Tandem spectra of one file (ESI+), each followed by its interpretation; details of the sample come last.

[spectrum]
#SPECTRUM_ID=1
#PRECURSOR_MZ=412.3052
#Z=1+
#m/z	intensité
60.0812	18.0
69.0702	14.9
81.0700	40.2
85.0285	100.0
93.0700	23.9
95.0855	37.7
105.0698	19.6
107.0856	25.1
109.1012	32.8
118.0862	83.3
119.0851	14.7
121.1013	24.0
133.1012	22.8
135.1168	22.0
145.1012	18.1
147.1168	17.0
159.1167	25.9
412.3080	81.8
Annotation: Level 3: CAR 16:2;O | C23H41NO5 | [M+H]+. The places of the oxygens and of any double bond are not determined. Elutes at 4.0 min.
Assigned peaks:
  412.3080 = C23H42NO5+ (precursor)
  159.1167 = C12H15+
  147.1168 = C11H15+
  145.1012 = C11H13+
  135.1168 = C10H15+
  133.1012 = C10H13+
  121.1013 = C9H13+
  119.0851 = C9H11+
  118.0862 = C5H12NO2+
  109.1012 = C8H13+
  107.0856 = C8H11+
  105.0698 = C8H9+
  95.0855 = C7H11+
  93.0700 = C7H9+
  85.0285 = C4H5O2+
  81.0700 = C6H9+
  69.0702 = C5H9+
  60.0812 = C3H10N+

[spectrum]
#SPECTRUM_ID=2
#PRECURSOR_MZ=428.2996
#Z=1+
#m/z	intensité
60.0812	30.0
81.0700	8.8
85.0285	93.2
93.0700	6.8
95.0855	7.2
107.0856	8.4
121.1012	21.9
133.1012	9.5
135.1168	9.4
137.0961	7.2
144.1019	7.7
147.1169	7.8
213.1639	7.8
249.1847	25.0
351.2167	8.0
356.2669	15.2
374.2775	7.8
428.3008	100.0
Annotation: [M+H]+ of CAR 16:2;O2, C23H41NO6 (rule-based lipid annotation). Elutes at 4.0 min.
Assigned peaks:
  428.3008 = C23H42NO6+ (precursor)
  351.2167 = C20H31O5+
  249.1847 = C16H25O2+
  213.1639 = C16H21+
  147.1169 = C11H15+
  144.1019 = C7H14NO2+
  137.0961 = C9H13O+
  135.1168 = C10H15+
  133.1012 = C10H13+
  121.1012 = C9H13+
  107.0856 = C8H11+
  95.0855 = C7H11+
  93.0700 = C7H9+
  85.0285 = C4H5O2+
  81.0700 = C6H9+
  60.0812 = C3H10N+

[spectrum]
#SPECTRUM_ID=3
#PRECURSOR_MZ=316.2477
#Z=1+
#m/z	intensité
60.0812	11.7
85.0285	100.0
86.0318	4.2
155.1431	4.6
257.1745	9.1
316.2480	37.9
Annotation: Lipid CAR 10:0 (C17H33NO4, [M+H]+), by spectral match. The spectrum gives chain length, not branching or attachment site. Class: acylcarnitine. Elutes at 4.0 min.
Assigned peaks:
  316.2480 = C17H34NO4+ (precursor)
  257.1745 = C14H25O4+
  155.1431 = C10H19O+
  85.0285 = C4H5O2+
  60.0812 = C3H10N+

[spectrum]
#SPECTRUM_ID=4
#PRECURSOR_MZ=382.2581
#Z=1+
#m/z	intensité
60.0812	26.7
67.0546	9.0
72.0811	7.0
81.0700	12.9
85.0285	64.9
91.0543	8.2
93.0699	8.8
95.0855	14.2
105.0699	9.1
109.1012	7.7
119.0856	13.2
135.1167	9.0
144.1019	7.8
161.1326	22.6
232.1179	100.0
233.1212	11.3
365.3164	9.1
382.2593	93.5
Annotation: Level 3: CAR 14:3;O | C21H35NO5 | [M+H]+. Only the carbons, unsaturation and extra oxygens of the chain are known. Elutes at 4.1 min.
Assigned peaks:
  382.2593 = C21H36NO5+ (precursor)
  232.1179 = C10H18NO5+
  161.1326 = C12H17+
  144.1019 = C7H14NO2+
  135.1167 = C10H15+
  119.0856 = C9H11+
  109.1012 = C8H13+
  105.0699 = C8H9+
  95.0855 = C7H11+
  93.0699 = C7H9+
  91.0543 = C7H7+
  85.0285 = C4H5O2+
  81.0700 = C6H9+
  72.0811 = C4H10N+
  67.0546 = C5H7+
  60.0812 = C3H10N+

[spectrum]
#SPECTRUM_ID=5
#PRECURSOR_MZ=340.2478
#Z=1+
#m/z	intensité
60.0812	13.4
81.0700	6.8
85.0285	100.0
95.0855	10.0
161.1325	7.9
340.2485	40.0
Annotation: Lipid: CAR 12:2 (C19H33NO4, [M+H]+). Elutes at 4.1 min.
Assigned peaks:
  340.2485 = C19H34NO4+ (precursor)
  161.1325 = C12H17+
  95.0855 = C7H11+
  85.0285 = C4H5O2+
  81.0700 = C6H9+
  60.0812 = C3H10N+

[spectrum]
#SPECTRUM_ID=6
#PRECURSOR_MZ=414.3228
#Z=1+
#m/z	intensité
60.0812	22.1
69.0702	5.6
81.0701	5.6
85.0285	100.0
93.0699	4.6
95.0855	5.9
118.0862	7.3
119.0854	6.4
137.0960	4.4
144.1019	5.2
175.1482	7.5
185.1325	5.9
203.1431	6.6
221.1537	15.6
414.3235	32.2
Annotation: CAR 16:1;O, C23H43NO5, [M+H]+; acylcarnitine by its class-specific fragments. Elutes at 4.1 min.
Assigned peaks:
  414.3235 = C23H44NO5+ (precursor)
  221.1537 = C14H21O2+
  203.1431 = C14H19O+
  185.1325 = C14H17+
  175.1482 = C13H19+
  144.1019 = C7H14NO2+
  137.0960 = C9H13O+
  119.0854 = C9H11+
  118.0862 = C5H12NO2+
  95.0855 = C7H11+
  93.0699 = C7H9+
  85.0285 = C4H5O2+
  81.0701 = C6H9+
  69.0702 = C5H9+
  60.0812 = C3H10N+

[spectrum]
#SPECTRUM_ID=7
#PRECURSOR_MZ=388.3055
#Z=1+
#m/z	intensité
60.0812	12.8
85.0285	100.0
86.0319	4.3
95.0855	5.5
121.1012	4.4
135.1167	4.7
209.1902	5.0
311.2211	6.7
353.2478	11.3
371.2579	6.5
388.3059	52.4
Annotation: Lipid: CAR 14:0;O (C21H41NO5, [M+H]+). Elutes at 4.1 min.
Assigned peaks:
  388.3059 = C21H42NO5+ (precursor)
  311.2211 = C18H31O4+
  209.1902 = C14H25O+
  135.1167 = C10H15+
  121.1012 = C9H13+
  95.0855 = C7H11+
  85.0285 = C4H5O2+
  60.0812 = C3H10N+

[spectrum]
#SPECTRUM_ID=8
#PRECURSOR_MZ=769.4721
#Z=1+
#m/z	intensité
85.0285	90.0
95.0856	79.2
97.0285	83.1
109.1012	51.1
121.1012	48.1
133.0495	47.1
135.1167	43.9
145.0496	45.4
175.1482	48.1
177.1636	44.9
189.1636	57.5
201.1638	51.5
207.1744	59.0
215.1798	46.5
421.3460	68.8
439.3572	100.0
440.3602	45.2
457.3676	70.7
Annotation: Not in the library, but it fragments like Cauloside C (CC1(C)CCC2(C(=O)O)CCC3(C)C(=CCC4C5(C)CCC(OC6OCC(O)C(O)C6OC6OC(CO)C(O)C(O)C6O)C(C)(CO)C5CCC43C)C2C1) offset by +2.0157 = +H2. Formula C41H68O13, [M+H]+. The formula is firmer than the structure. Elutes at 4.1 min.
Assigned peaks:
  457.3676 = C30H49O3+
  439.3572 = C30H47O2+
  215.1798 = C16H23+
  207.1744 = C14H23O+
  201.1638 = C15H21+
  189.1636 = C14H21+
  177.1636 = C13H21+
  175.1482 = C13H19+
  145.0496 = C6H9O4+
  135.1167 = C10H15+
  133.0495 = C5H9O4+
  121.1012 = C9H13+
  109.1012 = C8H13+
  97.0285 = C5H5O2+
  95.0856 = C7H11+
  85.0285 = C4H5O2+

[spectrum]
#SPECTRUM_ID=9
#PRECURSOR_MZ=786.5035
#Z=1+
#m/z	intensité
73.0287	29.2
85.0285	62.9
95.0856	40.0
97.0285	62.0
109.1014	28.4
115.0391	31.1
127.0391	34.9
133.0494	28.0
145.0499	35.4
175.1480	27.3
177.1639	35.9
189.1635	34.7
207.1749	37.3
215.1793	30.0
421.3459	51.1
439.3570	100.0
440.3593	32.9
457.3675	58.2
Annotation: Likely formula C41H68O13 ([M+NH4]+, ion C41H72NO13+). Class: Prenol lipids. Elutes at 4.2 min.
Assigned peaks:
  457.3675 = C30H49O3+
  439.3570 = C30H47O2+
  421.3459 = C30H45O+
  215.1793 = C16H23+
  207.1749 = C14H23O+
  189.1635 = C14H21+
  177.1639 = C13H21+
  175.1480 = C13H19+
  145.0499 = C6H9O4+
  133.0494 = C5H9O4+
  127.0391 = C6H7O3+
  115.0391 = C5H7O3+
  109.1014 = C8H13+
  97.0285 = C5H5O2+
  95.0856 = C7H11+
  85.0285 = C4H5O2+
  73.0287 = C3H5O2+

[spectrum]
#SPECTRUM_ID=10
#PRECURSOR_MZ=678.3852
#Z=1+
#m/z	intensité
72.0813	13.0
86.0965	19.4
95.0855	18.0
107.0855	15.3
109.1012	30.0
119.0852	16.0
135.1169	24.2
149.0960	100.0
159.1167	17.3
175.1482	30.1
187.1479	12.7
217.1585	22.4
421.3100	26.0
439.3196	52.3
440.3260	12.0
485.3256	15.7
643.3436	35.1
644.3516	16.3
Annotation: Likely formula C36H52O11 ([M+NH4]+, ion C36H56NO11+). Elutes at 4.2 min.
Assigned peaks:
  485.3256 = C30H45O5+
  440.3260 = C29H44O3+•
  439.3196 = C29H43O3+
  421.3100 = C29H41O2+
  217.1585 = C15H21O+
  187.1479 = C14H19+
  175.1482 = C13H19+
  159.1167 = C12H15+
  149.0960 = C10H13O+
  135.1169 = C10H15+
  119.0852 = C9H11+
  109.1012 = C8H13+
  107.0855 = C8H11+
  95.0855 = C7H11+

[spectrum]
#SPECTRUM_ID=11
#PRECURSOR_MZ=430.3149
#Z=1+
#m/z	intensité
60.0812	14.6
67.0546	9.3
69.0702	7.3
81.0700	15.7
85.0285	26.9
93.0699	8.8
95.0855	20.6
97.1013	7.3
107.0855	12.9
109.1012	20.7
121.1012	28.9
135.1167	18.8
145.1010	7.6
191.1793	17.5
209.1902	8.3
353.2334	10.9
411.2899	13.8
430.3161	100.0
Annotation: CAR 16:1;O2, C23H43NO6, [M+H]+; acylcarnitine by its class-specific fragments. Only the carbons, unsaturation and extra oxygens of the chain are known. Elutes at 4.2 min.
Assigned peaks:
  430.3161 = C23H44NO6+ (precursor)
  353.2334 = C20H33O5+
  209.1902 = C14H25O+
  191.1793 = C14H23+
  145.1010 = C11H13+
  135.1167 = C10H15+
  121.1012 = C9H13+
  109.1012 = C8H13+
  107.0855 = C8H11+
  97.1013 = C7H13+
  95.0855 = C7H11+
  93.0699 = C7H9+
  85.0285 = C4H5O2+
  81.0700 = C6H9+
  69.0702 = C5H9+
  67.0546 = C5H7+
  60.0812 = C3H10N+

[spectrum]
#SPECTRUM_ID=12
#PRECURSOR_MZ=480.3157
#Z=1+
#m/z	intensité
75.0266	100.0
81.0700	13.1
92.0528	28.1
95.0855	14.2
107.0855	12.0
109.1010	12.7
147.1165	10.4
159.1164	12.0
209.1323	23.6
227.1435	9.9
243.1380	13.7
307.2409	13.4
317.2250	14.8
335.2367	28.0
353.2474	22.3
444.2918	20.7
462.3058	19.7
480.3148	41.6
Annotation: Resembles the [M+H]+ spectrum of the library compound (CSCCNC1CCC2(C)C(C1)CC(O)C1C2CC(O)C2(C)C(C(C)CCC(=O)O)CCC12, m/z 482.3299); the precursor differs by -H2. Ion C27H46NO4S+, neutral C27H45NO4S. Likely change: two fewer hydrogens (one more ring or double bond). The formula is firmer than the structure. Elutes at 4.2 min.
Assigned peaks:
  480.3148 = C27H46NO4S+ (precursor)
  462.3058 = C27H44NO3S+
  444.2918 = C27H42NO2S+
  353.2474 = C24H33O2+
  335.2367 = C24H31O+
  317.2250 = C24H29+
  243.1380 = C16H19O2+
  227.1435 = C16H19O+
  209.1323 = C16H17+
  159.1164 = C12H15+
  147.1165 = C11H15+
  109.1010 = C8H13+
  107.0855 = C8H11+
  95.0855 = C7H11+
  92.0528 = C3H10NS+
  81.0700 = C6H9+
  75.0266 = C3H7S+

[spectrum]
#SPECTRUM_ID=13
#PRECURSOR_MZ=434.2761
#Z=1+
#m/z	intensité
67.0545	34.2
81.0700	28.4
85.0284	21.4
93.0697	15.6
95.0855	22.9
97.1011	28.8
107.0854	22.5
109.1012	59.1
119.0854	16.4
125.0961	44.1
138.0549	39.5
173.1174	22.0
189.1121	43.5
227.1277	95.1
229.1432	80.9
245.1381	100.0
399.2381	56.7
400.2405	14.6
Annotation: Ion formula C21H40NO8+; adduct and structure open. Elutes at 4.2 min.
Assigned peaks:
  399.2381 = C21H35O7+
  245.1381 = C12H21O5+
  229.1432 = C12H21O4+
  227.1277 = C12H19O4+
  189.1121 = C9H17O4+
  173.1174 = C9H17O3+
  125.0961 = C8H13O+
  119.0854 = C9H11+
  109.1012 = C8H13+
  107.0854 = C8H11+
  97.1011 = C7H13+
  95.0855 = C7H11+
  93.0697 = C7H9+
  85.0284 = C4H5O2+
  81.0700 = C6H9+
  67.0545 = C5H7+

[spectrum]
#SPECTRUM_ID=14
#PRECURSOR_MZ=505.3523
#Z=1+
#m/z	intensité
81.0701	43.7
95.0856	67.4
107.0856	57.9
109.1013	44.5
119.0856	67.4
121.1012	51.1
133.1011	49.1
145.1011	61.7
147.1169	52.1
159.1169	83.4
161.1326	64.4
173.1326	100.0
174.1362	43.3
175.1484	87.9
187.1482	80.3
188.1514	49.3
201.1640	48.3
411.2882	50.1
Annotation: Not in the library, but it fragments like ilexgeninA (CC1CCC2(C(=O)O)CCC3(C)C(=CCC4C5(C)CCC(O)C(C)(C(=O)O)C5CCC43C)C2C1(C)O) offset by +2.0157 = +H2. Formula C30H48O6, [M+H]+. The link is tentative. Elutes at 4.3 min.
Assigned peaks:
  201.1640 = C15H21+
  187.1482 = C14H19+
  175.1484 = C13H19+
  173.1326 = C13H17+
  161.1326 = C12H17+
  159.1169 = C12H15+
  147.1169 = C11H15+
  145.1011 = C11H13+
  133.1011 = C10H13+
  121.1012 = C9H13+
  119.0856 = C9H11+
  109.1013 = C8H13+
  107.0856 = C8H11+
  95.0856 = C7H11+
  81.0701 = C6H9+

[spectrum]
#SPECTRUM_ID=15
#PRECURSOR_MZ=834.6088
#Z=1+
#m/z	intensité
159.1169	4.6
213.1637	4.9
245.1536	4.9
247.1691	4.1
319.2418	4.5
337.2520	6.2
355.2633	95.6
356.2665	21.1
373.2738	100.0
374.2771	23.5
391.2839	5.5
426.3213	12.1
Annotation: Ion formula C48H84NO10+; adduct and structure open. Elutes at 4.3 min.
Assigned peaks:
  426.3213 = C24H44NO5+
  391.2839 = C24H39O4+
  373.2738 = C24H37O3+
  355.2633 = C24H35O2+
  337.2520 = C24H33O+
  319.2418 = C24H31+
  247.1691 = C16H23O2+
  245.1536 = C16H21O2+
  213.1637 = C16H21+
  159.1169 = C12H15+

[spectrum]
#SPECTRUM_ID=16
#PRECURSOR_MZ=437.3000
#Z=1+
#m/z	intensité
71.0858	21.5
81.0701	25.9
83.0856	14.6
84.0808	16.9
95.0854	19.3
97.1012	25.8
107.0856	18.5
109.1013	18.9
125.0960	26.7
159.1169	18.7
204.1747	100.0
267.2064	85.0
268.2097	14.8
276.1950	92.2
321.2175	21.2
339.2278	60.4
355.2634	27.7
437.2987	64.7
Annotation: Tentative composition C24H41N2O5+. Elutes at 4.3 min.
Assigned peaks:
  437.2987 = C24H41N2O5+ (precursor)
  339.2278 = C18H31N2O4+
  321.2175 = C18H29N2O3+
  276.1950 = C17H26NO2+
  267.2064 = C15H27N2O2+
  204.1747 = C14H22N+
  159.1169 = C12H15+
  125.0960 = C8H13O+
  109.1013 = C8H13+
  107.0856 = C8H11+
  97.1012 = C7H13+
  95.0854 = C7H11+
  84.0808 = C5H10N+
  83.0856 = C6H11+
  81.0701 = C6H9+
  71.0858 = C5H11+

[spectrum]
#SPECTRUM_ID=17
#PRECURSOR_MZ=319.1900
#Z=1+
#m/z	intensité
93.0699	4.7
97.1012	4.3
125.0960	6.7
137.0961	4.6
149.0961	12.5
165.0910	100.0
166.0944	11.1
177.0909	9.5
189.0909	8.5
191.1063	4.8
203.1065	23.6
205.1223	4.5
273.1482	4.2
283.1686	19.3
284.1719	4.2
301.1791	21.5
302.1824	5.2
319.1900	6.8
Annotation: Ion formula C19H27O4+; adduct and structure open. Elutes at 4.3 min.
Assigned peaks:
  319.1900 = C19H27O4+ (precursor)
  301.1791 = C19H25O3+
  283.1686 = C19H23O2+
  273.1482 = C17H21O3+
  205.1223 = C13H17O2+
  203.1065 = C13H15O2+
  191.1063 = C12H15O2+
  189.0909 = C12H13O2+
  177.0909 = C11H13O2+
  165.0910 = C10H13O2+
  149.0961 = C10H13O+
  137.0961 = C9H13O+
  125.0960 = C8H13O+
  97.1012 = C7H13+
  93.0699 = C7H9+

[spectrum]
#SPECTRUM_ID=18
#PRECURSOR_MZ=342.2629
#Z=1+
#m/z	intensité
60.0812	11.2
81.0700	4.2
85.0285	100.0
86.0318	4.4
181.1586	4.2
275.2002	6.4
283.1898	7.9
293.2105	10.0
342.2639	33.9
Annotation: Lipid: CAR 12:1 (C19H35NO4, [M+H]+). Elutes at 4.3 min.
Assigned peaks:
  342.2639 = C19H36NO4+ (precursor)
  293.2105 = C18H29O3+
  283.1898 = C16H27O4+
  275.2002 = C18H27O2+
  181.1586 = C12H21O+
  85.0285 = C4H5O2+
  81.0700 = C6H9+
  60.0812 = C3H10N+

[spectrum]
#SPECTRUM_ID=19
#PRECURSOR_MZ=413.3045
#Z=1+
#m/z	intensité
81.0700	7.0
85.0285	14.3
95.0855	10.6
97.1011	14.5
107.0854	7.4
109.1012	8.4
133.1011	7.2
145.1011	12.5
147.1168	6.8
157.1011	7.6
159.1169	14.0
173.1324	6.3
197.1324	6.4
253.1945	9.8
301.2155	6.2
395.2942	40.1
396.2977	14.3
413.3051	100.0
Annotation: Ion formula C27H41O3+; adduct and structure open. Class: Steroids and steroid derivatives. Elutes at 4.3 min.
Assigned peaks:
  413.3051 = C27H41O3+ (precursor)
  395.2942 = C27H39O2+
  301.2155 = C20H29O2+
  253.1945 = C19H25+
  197.1324 = C15H17+
  173.1324 = C13H17+
  159.1169 = C12H15+
  157.1011 = C12H13+
  147.1168 = C11H15+
  145.1011 = C11H13+
  133.1011 = C10H13+
  109.1012 = C8H13+
  107.0854 = C8H11+
  97.1011 = C7H13+
  95.0855 = C7H11+
  85.0285 = C4H5O2+
  81.0700 = C6H9+

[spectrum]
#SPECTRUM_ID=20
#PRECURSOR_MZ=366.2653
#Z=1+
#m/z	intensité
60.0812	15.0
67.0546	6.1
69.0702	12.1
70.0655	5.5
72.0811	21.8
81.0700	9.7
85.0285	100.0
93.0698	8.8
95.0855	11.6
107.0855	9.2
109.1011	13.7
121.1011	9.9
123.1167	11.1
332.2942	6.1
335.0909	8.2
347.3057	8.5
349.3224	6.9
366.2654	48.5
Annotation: acylcarnitine; CAR 14:3; C21H35NO4; [M+H]+. Elutes at 4.3 min.
Assigned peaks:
  366.2654 = C21H36NO4+ (precursor)
  123.1167 = C9H15+
  121.1011 = C9H13+
  109.1011 = C8H13+
  107.0855 = C8H11+
  95.0855 = C7H11+
  93.0698 = C7H9+
  85.0285 = C4H5O2+
  81.0700 = C6H9+
  72.0811 = C4H10N+
  70.0655 = C4H8N+
  69.0702 = C5H9+
  67.0546 = C5H7+
  60.0812 = C3H10N+

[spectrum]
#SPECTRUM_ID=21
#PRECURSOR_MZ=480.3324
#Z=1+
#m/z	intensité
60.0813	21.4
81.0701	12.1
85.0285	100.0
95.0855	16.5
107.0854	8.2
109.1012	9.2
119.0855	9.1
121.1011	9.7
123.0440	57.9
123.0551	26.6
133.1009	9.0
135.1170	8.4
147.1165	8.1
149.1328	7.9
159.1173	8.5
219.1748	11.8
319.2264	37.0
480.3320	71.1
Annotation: Fragments are those of a acylcarnitine. Mass fits CAR 20:4;O2, C27H45NO6, as [M+H]+. Only the carbons, unsaturation and extra oxygens of the chain are known. Elutes at 4.4 min.
Assigned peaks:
  480.3320 = C27H46NO6+ (precursor)
  319.2264 = C20H31O3+
  219.1748 = C15H23O+
  159.1173 = C12H15+
  149.1328 = C11H17+
  147.1165 = C11H15+
  135.1170 = C10H15+
  133.1009 = C10H13+
  123.0440 = C7H7O2+
  121.1011 = C9H13+
  119.0855 = C9H11+
  109.1012 = C8H13+
  107.0854 = C8H11+
  95.0855 = C7H11+
  85.0285 = C4H5O2+
  81.0701 = C6H9+
  60.0813 = C3H10N+

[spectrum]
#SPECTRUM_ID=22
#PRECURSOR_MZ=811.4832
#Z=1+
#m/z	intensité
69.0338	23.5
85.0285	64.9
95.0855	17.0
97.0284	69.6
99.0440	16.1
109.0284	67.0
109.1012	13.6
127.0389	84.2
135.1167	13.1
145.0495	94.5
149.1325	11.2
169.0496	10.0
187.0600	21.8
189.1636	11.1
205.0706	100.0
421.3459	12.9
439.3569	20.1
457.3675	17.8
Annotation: Likely formula C43H70O14 ([M+H]+, ion C43H71O14+). Class: Prenol lipids. Elutes at 4.4 min.
Assigned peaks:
  457.3675 = C30H49O3+
  439.3569 = C30H47O2+
  421.3459 = C30H45O+
  205.0706 = C8H13O6+
  189.1636 = C14H21+
  187.0600 = C8H11O5+
  169.0496 = C8H9O4+
  149.1325 = C11H17+
  145.0495 = C6H9O4+
  135.1167 = C10H15+
  127.0389 = C6H7O3+
  109.1012 = C8H13+
  109.0284 = C6H5O2+
  99.0440 = C5H7O2+
  97.0284 = C5H5O2+
  95.0855 = C7H11+
  85.0285 = C4H5O2+
  69.0338 = C4H5O+

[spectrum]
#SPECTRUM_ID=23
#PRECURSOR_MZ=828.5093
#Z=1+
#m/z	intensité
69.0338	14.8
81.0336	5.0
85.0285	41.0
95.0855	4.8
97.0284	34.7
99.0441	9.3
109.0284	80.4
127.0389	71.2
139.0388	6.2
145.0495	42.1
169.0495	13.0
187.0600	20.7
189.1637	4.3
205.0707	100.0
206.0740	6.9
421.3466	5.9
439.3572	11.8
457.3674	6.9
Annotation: Likely formula C43H70O14 ([M+NH4]+, ion C43H74NO14+). Class: Prenol lipids. Elutes at 4.4 min.
Assigned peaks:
  457.3674 = C30H49O3+
  439.3572 = C30H47O2+
  421.3466 = C30H45O+
  205.0707 = C8H13O6+
  189.1637 = C14H21+
  187.0600 = C8H11O5+
  169.0495 = C8H9O4+
  145.0495 = C6H9O4+
  139.0388 = C7H7O3+
  127.0389 = C6H7O3+
  109.0284 = C6H5O2+
  99.0441 = C5H7O2+
  97.0284 = C5H5O2+
  95.0855 = C7H11+
  85.0285 = C4H5O2+
  81.0336 = C5H5O+
  69.0338 = C4H5O+

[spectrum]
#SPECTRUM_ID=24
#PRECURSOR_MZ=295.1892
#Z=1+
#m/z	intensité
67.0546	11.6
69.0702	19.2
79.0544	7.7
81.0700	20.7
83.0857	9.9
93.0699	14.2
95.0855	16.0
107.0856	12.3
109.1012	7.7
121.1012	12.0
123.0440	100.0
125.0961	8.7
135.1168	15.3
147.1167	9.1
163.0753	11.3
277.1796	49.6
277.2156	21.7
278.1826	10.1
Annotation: Likely formula C17H26O4 ([M+H]+, ion C17H27O4+). Elutes at 4.4 min.
Candidates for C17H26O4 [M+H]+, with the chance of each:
  O=C(O)CCCCCCCCCCc1cc(O)cc(O)c1 (in silico): 17%
  11-(3,4-dihydroxyphenyl)undecanoic acid, O=C(O)CCCCCCCCCCc1ccc(O)c(O)c1: 8%
  not listed: 75%
Assigned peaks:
  277.1796 = C17H25O3+
  163.0753 = C10H11O2+
  147.1167 = C11H15+
  135.1168 = C10H15+
  125.0961 = C8H13O+
  123.0440 = C7H7O2+
  121.1012 = C9H13+
  109.1012 = C8H13+
  107.0856 = C8H11+
  95.0855 = C7H11+
  93.0699 = C7H9+
  83.0857 = C6H11+
  81.0700 = C6H9+
  79.0544 = C6H7+
  69.0702 = C5H9+
  67.0546 = C5H7+

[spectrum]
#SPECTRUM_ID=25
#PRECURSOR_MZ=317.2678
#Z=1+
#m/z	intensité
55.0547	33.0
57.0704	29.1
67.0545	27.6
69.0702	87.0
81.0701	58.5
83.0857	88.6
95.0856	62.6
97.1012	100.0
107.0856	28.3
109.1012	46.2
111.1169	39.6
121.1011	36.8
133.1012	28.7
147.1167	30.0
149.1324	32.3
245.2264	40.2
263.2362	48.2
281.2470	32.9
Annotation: Likely formula C18H36O4 ([M+H]+, ion C18H37O4+). Class: Fatty Acyls. Elutes at 4.4 min.
Assigned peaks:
  281.2470 = C18H33O2+
  263.2362 = C18H31O+
  245.2264 = C18H29+
  149.1324 = C11H17+
  147.1167 = C11H15+
  133.1012 = C10H13+
  121.1011 = C9H13+
  111.1169 = C8H15+
  109.1012 = C8H13+
  107.0856 = C8H11+
  97.1012 = C7H13+
  95.0856 = C7H11+
  83.0857 = C6H11+
  81.0701 = C6H9+
  69.0702 = C5H9+
  67.0545 = C5H7+
  57.0704 = C4H9+
  55.0547 = C4H7+

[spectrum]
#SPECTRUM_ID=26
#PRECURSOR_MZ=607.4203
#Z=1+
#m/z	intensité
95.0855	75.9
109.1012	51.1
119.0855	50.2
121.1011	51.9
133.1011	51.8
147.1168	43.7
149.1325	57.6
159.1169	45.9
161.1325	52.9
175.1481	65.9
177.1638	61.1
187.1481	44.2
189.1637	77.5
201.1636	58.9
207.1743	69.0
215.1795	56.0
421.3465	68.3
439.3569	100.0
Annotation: Likely formula C35H58O8 ([M+H]+, ion C35H59O8+). Class: Prenol lipids. Elutes at 4.5 min.
Candidates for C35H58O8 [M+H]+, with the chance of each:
  CC1(C)CC2C3=CCC4C5(C)CCC(O)C(C)(CO)C5CCC4(C)C3(C)CCC2(C)C(OC2OCC(O)C(O)C2O)C1O: 13%
  CC1(C)CC2C3=CCC4C5(C)CCC(O)C(C)(CO)C5CCC4(C)C3(C)CCC2(C)C(O)C1OC1OCC(O)C(O)C1O: 5%
  not listed: 82%
Assigned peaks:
  439.3569 = C30H47O2+
  215.1795 = C16H23+
  207.1743 = C14H23O+
  201.1636 = C15H21+
  189.1637 = C14H21+
  187.1481 = C14H19+
  177.1638 = C13H21+
  175.1481 = C13H19+
  161.1325 = C12H17+
  159.1169 = C12H15+
  149.1325 = C11H17+
  147.1168 = C11H15+
  133.1011 = C10H13+
  121.1011 = C9H13+
  119.0855 = C9H11+
  109.1012 = C8H13+
  95.0855 = C7H11+

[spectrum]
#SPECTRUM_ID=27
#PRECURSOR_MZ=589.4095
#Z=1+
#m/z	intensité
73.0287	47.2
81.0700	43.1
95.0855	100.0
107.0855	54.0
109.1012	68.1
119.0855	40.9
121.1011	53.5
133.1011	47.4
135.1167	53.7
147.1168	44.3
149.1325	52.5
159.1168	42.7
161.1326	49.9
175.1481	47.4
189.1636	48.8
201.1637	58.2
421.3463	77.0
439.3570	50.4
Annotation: Ion formula C35H57O7+; adduct and structure open. Class: Prenol lipids. Elutes at 4.5 min.
Assigned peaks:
  439.3570 = C30H47O2+
  421.3463 = C30H45O+
  201.1637 = C15H21+
  189.1636 = C14H21+
  175.1481 = C13H19+
  161.1326 = C12H17+
  159.1168 = C12H15+
  149.1325 = C11H17+
  147.1168 = C11H15+
  135.1167 = C10H15+
  133.1011 = C10H13+
  121.1011 = C9H13+
  119.0855 = C9H11+
  109.1012 = C8H13+
  107.0855 = C8H11+
  95.0855 = C7H11+
  81.0700 = C6H9+
  73.0287 = C3H5O2+

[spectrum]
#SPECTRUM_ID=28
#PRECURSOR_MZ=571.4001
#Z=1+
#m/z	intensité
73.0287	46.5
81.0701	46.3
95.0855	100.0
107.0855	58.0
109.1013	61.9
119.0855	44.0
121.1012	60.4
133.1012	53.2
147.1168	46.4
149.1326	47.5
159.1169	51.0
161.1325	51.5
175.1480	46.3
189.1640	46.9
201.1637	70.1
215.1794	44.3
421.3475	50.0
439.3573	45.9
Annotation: Ion formula C35H55O6+; adduct and structure open. Elutes at 4.5 min.
Assigned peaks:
  439.3573 = C30H47O2+
  421.3475 = C30H45O+
  215.1794 = C16H23+
  201.1637 = C15H21+
  189.1640 = C14H21+
  175.1480 = C13H19+
  161.1325 = C12H17+
  159.1169 = C12H15+
  149.1326 = C11H17+
  147.1168 = C11H15+
  133.1012 = C10H13+
  121.1012 = C9H13+
  119.0855 = C9H11+
  109.1013 = C8H13+
  107.0855 = C8H11+
  95.0855 = C7H11+
  81.0701 = C6H9+
  73.0287 = C3H5O2+

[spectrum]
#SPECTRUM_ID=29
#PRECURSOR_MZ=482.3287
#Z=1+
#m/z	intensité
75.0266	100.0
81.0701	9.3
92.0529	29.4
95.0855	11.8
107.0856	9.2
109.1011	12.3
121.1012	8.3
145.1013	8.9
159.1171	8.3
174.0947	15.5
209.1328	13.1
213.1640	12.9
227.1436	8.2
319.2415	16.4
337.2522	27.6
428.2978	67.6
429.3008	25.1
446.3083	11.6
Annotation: Likely formula C27H47NO4S ([M+H]+, ion C27H48NO4S+). Class: Steroids and steroid derivatives. Elutes at 4.5 min.
Candidates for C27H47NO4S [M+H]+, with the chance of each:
  CSCCNC(=O)CCC(C)C1CCC2C3C(O)CC4CC(O)CCC4(C)C3CC(O)C12C: 45%
  CSCCNC(=O)CCC(C)C1CCC2C3C(O)C(O)C4CC(O)CCC4(C)C3CCC12C: 14%
  CSCCNC(=O)CCC(C)C1C(O)CC2C3C(O)CC4CC(O)CCC4(C)C3CCC21C (in silico): 3%
  not listed: 38%
Assigned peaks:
  446.3083 = C27H44NO2S+
  428.2978 = C27H42NOS+
  337.2522 = C24H33O+
  319.2415 = C24H31+
  227.1436 = C16H19O+
  213.1640 = C16H21+
  209.1328 = C16H17+
  174.0947 = C8H16NOS+
  159.1171 = C12H15+
  145.1013 = C11H13+
  121.1012 = C9H13+
  109.1011 = C8H13+
  107.0856 = C8H11+
  95.0855 = C7H11+
  92.0529 = C3H10NS+
  81.0701 = C6H9+
  75.0266 = C3H7S+

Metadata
Source: Mus musculus
Mass spectrometer: Q Exactive
Study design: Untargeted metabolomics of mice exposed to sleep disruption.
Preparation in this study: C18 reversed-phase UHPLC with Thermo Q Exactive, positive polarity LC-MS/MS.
Strain: C57BL/6N
Treatment: sleep disruption (group not specified)
Method: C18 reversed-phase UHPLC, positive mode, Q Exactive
Data set: ONR MouseStudy
Keywords: Sleep disruption
